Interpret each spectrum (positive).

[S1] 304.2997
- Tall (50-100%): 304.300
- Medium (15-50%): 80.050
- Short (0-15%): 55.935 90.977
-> Ion formula C21H38N+; adduct and structure open. Class: Pyridines and derivatives. tR 7.7 min.
Peaks:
- 80.050: C5H6N+
- 304.300: C21H38N+ (precursor)

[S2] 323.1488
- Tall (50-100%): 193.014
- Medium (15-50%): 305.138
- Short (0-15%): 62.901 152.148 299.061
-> Ion C17H23O6+, likely [M+H]+ of C17H22O6; structure open. tR 10.2 min.
Peaks:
- 193.014: C9H5O5+
- 305.138: C17H21O5+ (H2O lost)
Ranked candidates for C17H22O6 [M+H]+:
- 0.10 4-octoxycarbonylbenzene-1,3-dicarboxylic acid, CCCCCCCCOC(=O)c1ccc(C(=O)O)cc1C(=O)O
- 0.04 4-(2-ethylhexoxycarbonyl)benzene-1,3-dicarboxylic acid, CCCCC(CC)COC(=O)c1ccc(C(=O)O)cc1C(=O)O
- 0.86 not listed

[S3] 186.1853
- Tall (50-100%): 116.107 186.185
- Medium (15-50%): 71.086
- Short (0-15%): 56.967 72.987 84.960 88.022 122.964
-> Ion C11H24NO+, likely [M+H]+ of C11H23NO; structure open. tR 5.6 min.
Peaks:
- 71.086: C5H11+
- 116.107: C6H14NO+ (C5H10 lost)
- 186.185: C11H24NO+ (precursor)
Ranked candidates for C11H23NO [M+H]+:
- 0.12 CCC(C)CNC(=O)C(C)C(C)C (in silico)
- 0.08 N-[(2S)-2-methylbutyl]hexanamide, CCCCCC(=O)NCC(C)CC
- 0.08 3-methyl-N-(2-methylbutyl)pentanamide, CCC(C)CNC(=O)CC(C)CC
- 0.07 N-pentylhexanamide, CCCCCNC(=O)CCCCC
- 0.65 not listed

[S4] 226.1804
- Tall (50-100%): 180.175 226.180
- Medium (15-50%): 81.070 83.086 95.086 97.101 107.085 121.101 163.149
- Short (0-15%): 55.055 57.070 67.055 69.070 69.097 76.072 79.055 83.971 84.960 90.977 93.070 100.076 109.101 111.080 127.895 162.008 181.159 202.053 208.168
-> Ion formula C13H24NO2+; adduct and structure open. tR 4.3 min.
Peaks:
- 55.055: C4H7+
- 57.070: C4H9+
- 67.055: C5H7+
- 69.070: C5H9+
- 79.055: C6H7+
- 81.070: C6H9+
- 83.086: C6H11+
- 93.070: C7H9+
- 95.086: C7H11+
- 97.101: C7H13+
- 100.076: C5H10NO+
- 107.085: C8H11+
- 109.101: C8H13+
- 111.080: C7H11O+
- 121.101: C9H13+
- 163.149: C12H19+ (CH5NO2 lost)
- 180.175: C12H22N+ (CH2O2 lost)
- 181.159: C12H21O+ (CH3NO lost)
- 226.180: C13H24NO2+ (precursor)

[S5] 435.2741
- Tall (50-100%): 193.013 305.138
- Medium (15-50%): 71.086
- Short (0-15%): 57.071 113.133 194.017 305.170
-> Ion C25H39O6+, likely [M+H]+ of C25H38O6; structure open. Class: Benzene and substituted derivatives. tR 10.2 min.
Peaks:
- 57.071: C4H9+
- 71.086: C5H11+
- 113.133: C8H17+
- 193.013: C9H5O5+
- 305.138: C17H21O5+
Ranked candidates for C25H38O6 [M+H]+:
- 0.10 2,5-bis(2-ethylhexoxycarbonyl)benzoic acid, CCCCC(CC)COC(=O)c1ccc(C(=O)OCC(CC)CCCC)c(C(=O)O)c1
- 0.06 2,4-Di-(2-ethylhexyl) trimellitate, CCCCC(CC)COC(=O)c1ccc(C(=O)O)c(C(=O)OCC(CC)CCCC)c1
- 0.06 3,4-bis(2-ethylhexoxycarbonyl)benzoic acid, CCCCC(CC)COC(=O)c1ccc(C(=O)O)cc1C(=O)OCC(CC)CCCC
- 0.04 2,5-bis(octoxycarbonyl)benzoic acid, CCCCCCCCOC(=O)c1ccc(C(=O)OCCCCCCCC)c(C(=O)O)c1
- 0.74 not listed

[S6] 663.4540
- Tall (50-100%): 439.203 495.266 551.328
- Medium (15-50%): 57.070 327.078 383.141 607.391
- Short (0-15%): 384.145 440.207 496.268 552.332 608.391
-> Neutral formula C42H63O4P ([M+H]+); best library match Tris(2,4-di-tert-butylphenyl)phosphate, SMILES c1(C(C)(C)C)ccc(OP(=O)(Oc2ccc(C(C)(C)C)cc2C(C)(C)C)Oc2ccc(C(C)(C)C)cc2C(C)(C)C)c(C(C)(C)C)c1. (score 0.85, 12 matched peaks). tR 10.6 min.
Peaks:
- 327.078: C18H16O4P+
- 383.141: C22H24O4P+
- 439.203: C26H32O4P+
- 495.266: C30H40O4P+
- 551.328: C34H48O4P+
- 607.391: C38H56O4P+ (C4H8 lost)

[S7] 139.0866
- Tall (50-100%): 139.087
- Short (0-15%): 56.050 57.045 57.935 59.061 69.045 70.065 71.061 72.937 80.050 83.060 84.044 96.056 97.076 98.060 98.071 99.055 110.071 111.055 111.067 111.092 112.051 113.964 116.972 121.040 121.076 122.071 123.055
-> Ion formula C7H11N2O+; adduct and structure open. tR 11.7 min.
Peaks:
- 56.050: C3H6N+ (C4H5NO lost)
- 57.045: C2H5N2+ (C5H6O lost)
- 59.061: C2H7N2+ (C5H4O lost)
- 69.045: C3H5N2+ (C4H6O lost)
- 70.065: C4H8N+ (C3H3NO lost)
- 71.061: C3H7N2+ (C4H4O lost)
- 80.050: C5H6N+ (C2H5NO lost)
- 83.060: C4H7N2+ (C3H4O lost)
- 84.044: C4H6NO+ (C3H5N lost)
- 97.076: C5H9N2+ (C2H2O lost)
- 98.060: C5H8NO+ (C2H3N lost)
- 99.055: C4H7N2O+ (C3H4 lost)
- 111.055: C5H7N2O+ (C2H4 lost)
- 111.092: C6H11N2+ (CO lost)
- 121.076: C7H9N2+ (H2O lost)
- 123.055: C6H7N2O+ (CH4 lost)
- 139.087: C7H11N2O+ (precursor)

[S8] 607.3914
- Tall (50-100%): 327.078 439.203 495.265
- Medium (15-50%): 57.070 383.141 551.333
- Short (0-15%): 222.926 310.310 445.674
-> Ion C38H56O4P+, likely [M+H]+ of C38H55O4P; structure open. tR 10.6 min.
Peaks:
- 57.070: C4H9+
- 327.078: C18H16O4P+
- 383.141: C22H24O4P+
- 439.203: C26H32O4P+
- 495.265: C30H40O4P+
Ranked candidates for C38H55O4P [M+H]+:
- 0.15 CC(C)(C)c1ccc(OP(=O)(Oc2ccc(C(C)(C)C)cc2C(C)(C)C)Oc2ccc(C(C)(C)C)cc2C(C)(C)C)cc1 (in silico)
- 0.14 (2-tert-butylphenyl) bis(2,4-ditert-butylphenyl) phosphate, CC(C)(C)c1ccc(OP(=O)(Oc2ccccc2C(C)(C)C)Oc2ccc(C(C)(C)C)cc2C(C)(C)C)c(C(C)(C)C)c1
- 0.71 not listed

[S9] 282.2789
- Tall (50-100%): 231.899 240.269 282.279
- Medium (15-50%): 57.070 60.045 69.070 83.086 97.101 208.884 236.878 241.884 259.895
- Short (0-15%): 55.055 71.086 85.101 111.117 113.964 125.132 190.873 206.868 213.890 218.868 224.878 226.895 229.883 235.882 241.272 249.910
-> Ion formula C18H36NO+; adduct and structure open. tR 11.8 min.
Peaks:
- 55.055: C4H7+
- 57.070: C4H9+
- 60.045: C2H6NO+
- 69.070: C5H9+
- 71.086: C5H11+
- 83.086: C6H11+
- 85.101: C6H13+
- 97.101: C7H13+
- 111.117: C8H15+
- 125.132: C9H17+
- 240.269: C16H34N+ (C2H2O lost)
- 282.279: C18H36NO+ (precursor)
Ranked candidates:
- 0.09 CCCCCCC=CCCCCCCCCNC(C)=O as [M+H]+ (in silico)
- 0.03 N-[(2S,3R)-3-hydroxyhexadecan-2-yl]acetamide, CCCCCCCCCCCCCC(O)C(C)NC(C)=O as [M+H-H2O]+
- 0.88 not listed

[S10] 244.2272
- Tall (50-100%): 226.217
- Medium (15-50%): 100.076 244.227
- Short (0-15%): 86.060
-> Ion C14H30NO2+, likely [M+H]+ of C14H29NO2; structure open. tR 4.4 min.
Peaks:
- 86.060: C4H8NO+
- 100.076: C5H10NO+
- 226.217: C14H28NO+ (H2O lost)
- 244.227: C14H30NO2+ (precursor)

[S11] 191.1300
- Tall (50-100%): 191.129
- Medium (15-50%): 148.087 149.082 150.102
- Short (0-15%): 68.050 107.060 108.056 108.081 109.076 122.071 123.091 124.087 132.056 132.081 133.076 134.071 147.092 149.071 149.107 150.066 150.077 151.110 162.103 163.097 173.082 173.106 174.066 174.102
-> Ion formula C10H15N4+; adduct and structure open. tR 11.8 min.
Peaks:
- 68.050: C4H6N+
- 107.060: C6H7N2+ (C4H8N2 lost)
- 108.056: C5H6N3+ (C5H9N lost)
- 108.081: C7H10N+ (C3H5N3 lost)
- 109.076: C6H9N2+ (C4H6N2 lost)
- 122.071: C6H8N3+ (C4H7N lost)
- 123.091: C7H11N2+ (C3H4N2 lost)
- 124.087: C6H10N3+ (C4H5N lost)
- 132.056: C7H6N3+ (C3H9N lost)
- 132.081: C9H10N+ (CH5N3 lost)
- 133.076: C8H9N2+ (C2H6N2 lost)
- 134.071: C7H8N3+ (C3H7N lost)
- 147.092: C9H11N2+ (CH4N2 lost)
- 148.087: C8H10N3+ (C2H5N lost)
- 149.082: C7H9N4+ (C3H6 lost)
- 149.107: C9H13N2+ (CH2N2 lost)
- 150.102: C8H12N3+ (C2H3N lost)
- 151.110: C8H13N3+•
- 162.103: C9H12N3+ (CH3N lost)
- 163.097: C8H11N4+ (C2H4 lost)
- 174.102: C10H12N3+ (NH3 lost)
- 191.129: C10H15N4+ (precursor)

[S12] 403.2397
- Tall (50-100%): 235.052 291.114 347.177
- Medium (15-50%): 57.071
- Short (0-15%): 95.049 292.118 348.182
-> Ion C24H36O3P+, likely [M+H]+ of C24H35O3P; structure open. Class: Benzene and substituted derivatives. tR 9.1 min.
Peaks:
- 57.071: C4H9+
- 235.052: C12H12O3P+
- 291.114: C16H20O3P+
- 347.177: C20H28O3P+ (C4H8 lost)
Ranked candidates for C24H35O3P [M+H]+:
- 0.12 CC(C)(C)c1ccc(OP(O)Oc2ccc(C(C)(C)C)cc2C(C)(C)C)cc1
- 0.09 CC(C)(C)c1ccc(OP(O)Oc2ccccc2C(C)(C)C)c(C(C)(C)C)c1
- 0.04 CCCCOP(Oc1ccc(C(C)(C)C)cc1)Oc1ccc(C(C)(C)C)cc1 (in silico)
- 0.75 not listed

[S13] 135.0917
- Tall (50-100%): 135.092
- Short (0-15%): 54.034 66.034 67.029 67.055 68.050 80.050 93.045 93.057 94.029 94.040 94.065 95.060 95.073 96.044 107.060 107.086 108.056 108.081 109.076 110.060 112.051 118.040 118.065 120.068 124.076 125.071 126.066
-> Ion formula C8H11N2+; adduct and structure open. tR 11.7 min.
Peaks:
- 54.034: C3H4N+ (C5H7N lost)
- 66.034: C4H4N+ (C4H7N lost)
- 67.029: C3H3N2+ (C5H8 lost)
- 67.055: C5H7+ (C3H4N2 lost)
- 68.050: C4H6N+ (C4H5N lost)
- 80.050: C5H6N+ (C3H5N lost)
- 93.045: C5H5N2+ (C3H6 lost)
- 94.065: C6H8N+ (C2H3N lost)
- 95.060: C5H7N2+ (C3H4 lost)
- 107.060: C6H7N2+ (C2H4 lost)
- 108.081: C7H10N+ (HCN lost)
- 109.076: C6H9N2+ (C2H2 lost)
- 118.065: C8H8N+ (NH3 lost)
- 135.092: C8H11N2+ (precursor)

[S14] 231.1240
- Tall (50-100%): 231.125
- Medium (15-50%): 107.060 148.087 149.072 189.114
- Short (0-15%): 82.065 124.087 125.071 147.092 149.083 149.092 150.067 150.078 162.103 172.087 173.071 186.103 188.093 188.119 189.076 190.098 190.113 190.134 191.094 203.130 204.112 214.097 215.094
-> Ion C12H15N4O+, likely [M+H]+ of C12H14N4O; structure open. tR 11.7 min.
Peaks:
- 82.065: C5H8N+
- 107.060: C6H7N2+
- 124.087: C6H10N3+
- 125.071: C6H9N2O+
- 147.092: C9H11N2+ (C3H4N2O lost)
- 148.087: C8H10N3+ (C4H5NO lost)
- 149.072: C8H9N2O+ (C4H6N2 lost)
- 149.083: C7H9N4+ (C5H6O lost)
- 150.067: C7H8N3O+ (C5H7N lost)
- 172.087: C10H10N3+ (C2H5NO lost)
- 173.071: C10H9N2O+ (C2H6N2 lost)
- 186.103: C11H12N3+ (CH3NO lost)
- 188.119: C11H14N3+ (HNCO lost)
- 189.076: C9H9N4O+ (C3H6 lost)
- 189.114: C10H13N4+ (C2H2O lost)
- 190.098: C10H12N3O+ (C2H3N lost)
- 204.112: C11H14N3O+ (HCN lost)
- 214.097: C12H12N3O+ (NH3 lost)
- 231.125: C12H15N4O+ (precursor)

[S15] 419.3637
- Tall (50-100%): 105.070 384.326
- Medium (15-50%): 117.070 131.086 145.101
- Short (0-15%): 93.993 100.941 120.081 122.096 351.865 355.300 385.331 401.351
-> Ion formula C26H47N2O2+; adduct and structure open. tR 5.6 min.
Peaks:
- 93.993: C4NO2+
- 105.070: C8H9+
- 117.070: C9H9+
- 120.081: C8H10N+
- 122.096: C8H12N+
- 131.086: C10H11+
- 145.101: C11H13+
- 355.300: C25H39O+ (CH8N2O lost)
- 384.326: C26H42NO+ (H2O + NH3 lost)
- 401.351: C26H45N2O+ (H2O lost)

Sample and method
Acquired on: Q Exactive
This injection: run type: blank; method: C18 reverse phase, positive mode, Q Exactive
Data set: ONR Primary - Stool
Tags: sleep, GNPS, ONR, Stool, Metabolomics
MassIVE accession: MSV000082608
